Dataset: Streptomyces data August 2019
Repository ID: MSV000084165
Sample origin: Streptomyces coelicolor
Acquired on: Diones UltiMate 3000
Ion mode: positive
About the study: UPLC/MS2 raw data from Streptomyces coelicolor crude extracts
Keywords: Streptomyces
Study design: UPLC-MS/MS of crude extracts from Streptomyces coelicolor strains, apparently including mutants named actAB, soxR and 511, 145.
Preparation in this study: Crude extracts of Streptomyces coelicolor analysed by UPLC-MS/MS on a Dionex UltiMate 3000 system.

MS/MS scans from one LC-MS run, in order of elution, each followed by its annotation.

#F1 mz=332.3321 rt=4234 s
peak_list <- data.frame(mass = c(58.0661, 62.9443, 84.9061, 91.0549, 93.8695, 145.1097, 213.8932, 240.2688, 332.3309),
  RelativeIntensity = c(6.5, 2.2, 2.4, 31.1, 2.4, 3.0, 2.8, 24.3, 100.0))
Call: No annotation.

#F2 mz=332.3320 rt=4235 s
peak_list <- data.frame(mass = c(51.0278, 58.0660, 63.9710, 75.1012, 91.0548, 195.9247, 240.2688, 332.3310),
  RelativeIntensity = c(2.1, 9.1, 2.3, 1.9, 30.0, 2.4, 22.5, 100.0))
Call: Benzyl-dimethyl-tetradecylammonium, CCCCCCCCCCCCCC[N+](C)(C)Cc1ccccc1 or a close isomer (C23H42N, [M]+). Confidence 0.95.
Chance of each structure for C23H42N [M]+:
  Benzyl-dimethyl-tetradecylammonium, CCCCCCCCCCCCCC[N+](C)(C)Cc1ccccc1 95%
  other 5%
Assigned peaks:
  332.3310 = C23H42N+ precursor
  240.2688 = C16H34N+ (C7H8 lost)
  91.0548 = C7H7+
  58.0660 = C3H8N+

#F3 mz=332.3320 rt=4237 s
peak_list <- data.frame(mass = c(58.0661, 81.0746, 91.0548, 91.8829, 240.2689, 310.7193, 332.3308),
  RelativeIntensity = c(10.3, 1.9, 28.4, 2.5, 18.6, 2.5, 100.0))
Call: Benzyl-dimethyl-tetradecylammonium, CCCCCCCCCCCCCC[N+](C)(C)Cc1ccccc1 or a close isomer (C23H42N, [M]+). Confidence 0.95.
Chance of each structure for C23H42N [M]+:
  Benzyl-dimethyl-tetradecylammonium, CCCCCCCCCCCCCC[N+](C)(C)Cc1ccccc1 95%
  other 5%
Assigned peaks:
  332.3308 = C23H42N+ precursor
  240.2689 = C16H34N+ (C7H8 lost)
  91.0548 = C7H7+
  58.0661 = C3H8N+

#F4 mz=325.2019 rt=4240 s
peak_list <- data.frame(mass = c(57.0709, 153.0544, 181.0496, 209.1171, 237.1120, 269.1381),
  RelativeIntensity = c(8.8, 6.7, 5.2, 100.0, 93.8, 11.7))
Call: Likely formula C18H28O5 ([M+H]+, ion C18H29O5+). Confidence 0.83.
Assigned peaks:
  269.1381 = C14H21O5+ (C4H8 lost)
  237.1120 = C13H17O4+ (C5H12O lost)
  209.1171 = C12H17O3+
  181.0496 = C9H9O4+
  153.0544 = C8H9O3+
  57.0709 = C4H9+

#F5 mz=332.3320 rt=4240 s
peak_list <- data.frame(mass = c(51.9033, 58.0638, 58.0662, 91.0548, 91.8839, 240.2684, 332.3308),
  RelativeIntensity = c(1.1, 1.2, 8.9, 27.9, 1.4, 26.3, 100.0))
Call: Benzyl-dimethyl-tetradecylammonium, CCCCCCCCCCCCCC[N+](C)(C)Cc1ccccc1 or a close isomer (C23H42N, [M]+). Confidence 0.93.
Chance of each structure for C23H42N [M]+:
  Benzyl-dimethyl-tetradecylammonium, CCCCCCCCCCCCCC[N+](C)(C)Cc1ccccc1 93%
  other 7%
Assigned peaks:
  332.3308 = C23H42N+ precursor
  240.2684 = C16H34N+ (C7H8 lost)
  91.0548 = C7H7+
  58.0662 = C3H8N+

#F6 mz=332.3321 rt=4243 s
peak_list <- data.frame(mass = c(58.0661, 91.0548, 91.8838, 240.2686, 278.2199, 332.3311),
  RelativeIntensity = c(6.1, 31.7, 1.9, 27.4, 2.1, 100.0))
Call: Benzyl-dimethyl-tetradecylammonium, CCCCCCCCCCCCCC[N+](C)(C)Cc1ccccc1 or a close isomer (C23H42N, [M]+). Confidence 0.96.
Chance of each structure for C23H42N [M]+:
  Benzyl-dimethyl-tetradecylammonium, CCCCCCCCCCCCCC[N+](C)(C)Cc1ccccc1 96%
  other 4%
Assigned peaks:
  332.3311 = C23H42N+ precursor
  240.2686 = C16H34N+ (C7H8 lost)
  91.0548 = C7H7+
  58.0661 = C3H8N+

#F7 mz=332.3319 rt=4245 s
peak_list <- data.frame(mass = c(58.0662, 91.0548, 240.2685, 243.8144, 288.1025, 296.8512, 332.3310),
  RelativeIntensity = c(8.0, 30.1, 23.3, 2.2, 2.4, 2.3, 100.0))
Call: Benzyl-dimethyl-tetradecylammonium, CCCCCCCCCCCCCC[N+](C)(C)Cc1ccccc1 or a close isomer (C23H42N, [M]+). Confidence 0.95.
Chance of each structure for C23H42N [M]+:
  Benzyl-dimethyl-tetradecylammonium, CCCCCCCCCCCCCC[N+](C)(C)Cc1ccccc1 95%
  other 5%
Assigned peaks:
  332.3310 = C23H42N+ precursor
  240.2685 = C16H34N+ (C7H8 lost)
  91.0548 = C7H7+

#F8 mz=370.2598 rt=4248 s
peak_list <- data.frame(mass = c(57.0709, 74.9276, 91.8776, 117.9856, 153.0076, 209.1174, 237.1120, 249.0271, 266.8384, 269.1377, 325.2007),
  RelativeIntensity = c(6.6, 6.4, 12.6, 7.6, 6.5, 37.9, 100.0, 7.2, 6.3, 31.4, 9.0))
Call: Not annotated.

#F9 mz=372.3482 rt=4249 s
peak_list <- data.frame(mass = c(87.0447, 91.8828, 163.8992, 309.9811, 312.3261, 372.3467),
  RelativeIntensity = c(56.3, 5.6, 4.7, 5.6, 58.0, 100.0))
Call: The ion is C22H46NO3+. Confidence 0.98.
Assigned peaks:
  372.3467 = C22H46NO3+ precursor
  312.3261 = C20H42NO+ (C2H4O2 lost)
  87.0447 = C4H7O2+

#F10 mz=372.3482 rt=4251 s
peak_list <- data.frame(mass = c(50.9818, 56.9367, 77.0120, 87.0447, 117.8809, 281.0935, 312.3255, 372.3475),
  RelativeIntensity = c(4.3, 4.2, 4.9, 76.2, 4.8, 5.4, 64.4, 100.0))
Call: The ion is C22H46NO3+. Confidence 0.94.
Assigned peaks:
  372.3475 = C22H46NO3+ precursor
  312.3255 = C20H42NO+ (C2H4O2 lost)
  87.0447 = C4H7O2+

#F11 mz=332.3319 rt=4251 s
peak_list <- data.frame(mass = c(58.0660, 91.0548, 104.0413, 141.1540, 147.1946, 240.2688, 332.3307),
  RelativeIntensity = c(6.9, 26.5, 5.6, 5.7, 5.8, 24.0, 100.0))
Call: Benzyl-dimethyl-tetradecylammonium, CCCCCCCCCCCCCC[N+](C)(C)Cc1ccccc1 or a close isomer (C23H42N, [M]+). Class: Benzene and substituted derivatives. Confidence 0.93.
Chance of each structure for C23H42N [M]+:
  Benzyl-dimethyl-tetradecylammonium, CCCCCCCCCCCCCC[N+](C)(C)Cc1ccccc1 93%
  other 7%
Assigned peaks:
  332.3307 = C23H42N+ precursor
  240.2688 = C16H34N+ (C7H8 lost)
  91.0548 = C7H7+
  58.0660 = C3H8N+

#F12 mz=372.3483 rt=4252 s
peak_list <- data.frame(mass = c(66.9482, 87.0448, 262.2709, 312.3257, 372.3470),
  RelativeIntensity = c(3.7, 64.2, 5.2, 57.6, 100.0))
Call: The ion is C22H46NO3+. Confidence 0.97.
Assigned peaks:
  372.3470 = C22H46NO3+ precursor
  312.3257 = C20H42NO+ (C2H4O2 lost)
  87.0448 = C4H7O2+

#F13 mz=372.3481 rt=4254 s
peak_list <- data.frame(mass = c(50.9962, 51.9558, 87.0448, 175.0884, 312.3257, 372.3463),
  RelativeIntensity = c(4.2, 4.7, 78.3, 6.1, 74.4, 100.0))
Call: The ion is C22H46NO3+. Confidence 0.97.
Assigned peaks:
  372.3463 = C22H46NO3+ precursor
  312.3257 = C20H42NO+ (C2H4O2 lost)
  87.0448 = C4H7O2+

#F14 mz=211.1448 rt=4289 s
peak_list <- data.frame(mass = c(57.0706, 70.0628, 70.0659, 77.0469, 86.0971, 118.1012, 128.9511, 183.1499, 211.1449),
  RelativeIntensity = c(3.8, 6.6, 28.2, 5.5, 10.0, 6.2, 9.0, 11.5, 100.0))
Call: Likely formula C11H18N2O2 ([M+H]+, ion C11H19N2O2+). Confidence 0.93.
Chance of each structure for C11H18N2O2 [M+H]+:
  Cyclo(proline-leucine), CC(C)CC1NC(=O)C2CCCN2C1=O 38%
  other 62%
Assigned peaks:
  211.1449 = C11H19N2O2+ precursor
  183.1499 = C10H19N2O+ (CO lost)
  86.0971 = C5H12N+
  70.0659 = C4H8N+
  57.0706 = C4H9+

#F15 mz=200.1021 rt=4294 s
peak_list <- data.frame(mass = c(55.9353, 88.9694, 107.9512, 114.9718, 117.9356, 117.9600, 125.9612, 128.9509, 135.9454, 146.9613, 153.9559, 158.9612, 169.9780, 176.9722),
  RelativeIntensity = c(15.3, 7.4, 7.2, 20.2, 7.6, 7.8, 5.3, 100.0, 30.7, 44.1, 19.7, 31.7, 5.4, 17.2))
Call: Not annotated.

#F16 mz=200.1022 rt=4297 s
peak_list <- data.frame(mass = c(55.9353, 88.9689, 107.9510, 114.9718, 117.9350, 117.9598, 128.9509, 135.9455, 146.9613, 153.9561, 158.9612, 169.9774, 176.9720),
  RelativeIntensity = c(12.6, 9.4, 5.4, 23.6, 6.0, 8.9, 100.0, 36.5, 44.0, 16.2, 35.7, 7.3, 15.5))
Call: No confident match or formula.

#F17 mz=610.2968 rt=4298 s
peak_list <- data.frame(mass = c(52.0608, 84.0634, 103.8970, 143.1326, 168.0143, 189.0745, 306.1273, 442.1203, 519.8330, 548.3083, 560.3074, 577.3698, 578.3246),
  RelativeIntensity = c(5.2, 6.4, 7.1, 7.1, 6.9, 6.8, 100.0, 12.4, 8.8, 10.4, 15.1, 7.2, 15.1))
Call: No confident match or formula.

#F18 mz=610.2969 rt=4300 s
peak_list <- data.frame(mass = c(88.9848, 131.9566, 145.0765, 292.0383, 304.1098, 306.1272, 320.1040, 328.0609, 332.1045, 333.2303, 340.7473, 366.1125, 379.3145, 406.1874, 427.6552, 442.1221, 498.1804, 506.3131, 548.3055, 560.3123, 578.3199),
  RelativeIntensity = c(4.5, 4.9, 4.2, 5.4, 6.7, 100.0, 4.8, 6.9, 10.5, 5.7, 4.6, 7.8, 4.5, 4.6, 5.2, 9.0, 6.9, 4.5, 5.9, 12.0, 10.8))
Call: Not annotated.

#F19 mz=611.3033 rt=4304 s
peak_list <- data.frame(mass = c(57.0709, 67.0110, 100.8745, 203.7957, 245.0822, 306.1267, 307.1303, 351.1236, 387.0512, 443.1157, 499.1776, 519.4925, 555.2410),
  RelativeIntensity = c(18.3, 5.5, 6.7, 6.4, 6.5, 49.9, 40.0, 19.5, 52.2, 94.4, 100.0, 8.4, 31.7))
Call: No annotation.

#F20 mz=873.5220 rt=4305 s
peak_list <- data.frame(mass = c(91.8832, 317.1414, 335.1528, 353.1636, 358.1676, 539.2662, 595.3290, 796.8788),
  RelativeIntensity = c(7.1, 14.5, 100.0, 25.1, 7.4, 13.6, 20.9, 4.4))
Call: No annotation.

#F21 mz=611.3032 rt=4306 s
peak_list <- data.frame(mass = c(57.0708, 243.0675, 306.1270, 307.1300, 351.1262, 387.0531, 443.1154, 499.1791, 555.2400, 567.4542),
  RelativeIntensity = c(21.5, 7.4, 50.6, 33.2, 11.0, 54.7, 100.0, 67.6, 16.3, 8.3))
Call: No annotation.

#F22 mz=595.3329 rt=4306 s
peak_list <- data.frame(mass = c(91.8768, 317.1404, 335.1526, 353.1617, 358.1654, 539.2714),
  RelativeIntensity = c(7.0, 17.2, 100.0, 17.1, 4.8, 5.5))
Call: No annotation.

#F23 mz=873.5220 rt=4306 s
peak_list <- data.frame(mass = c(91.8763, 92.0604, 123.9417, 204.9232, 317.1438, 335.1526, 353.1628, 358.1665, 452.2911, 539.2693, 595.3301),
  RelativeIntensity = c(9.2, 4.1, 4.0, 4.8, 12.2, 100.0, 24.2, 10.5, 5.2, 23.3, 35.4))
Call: Unknown.

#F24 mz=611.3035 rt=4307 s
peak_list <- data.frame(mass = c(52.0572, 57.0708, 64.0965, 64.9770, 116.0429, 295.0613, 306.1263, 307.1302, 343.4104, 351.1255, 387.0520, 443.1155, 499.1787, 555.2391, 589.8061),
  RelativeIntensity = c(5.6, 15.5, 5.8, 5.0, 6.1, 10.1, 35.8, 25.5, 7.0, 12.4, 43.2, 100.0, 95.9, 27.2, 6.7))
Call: Not annotated.

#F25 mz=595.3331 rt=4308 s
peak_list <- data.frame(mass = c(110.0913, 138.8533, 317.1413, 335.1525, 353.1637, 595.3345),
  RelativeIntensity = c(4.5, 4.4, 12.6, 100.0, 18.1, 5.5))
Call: Unassigned.
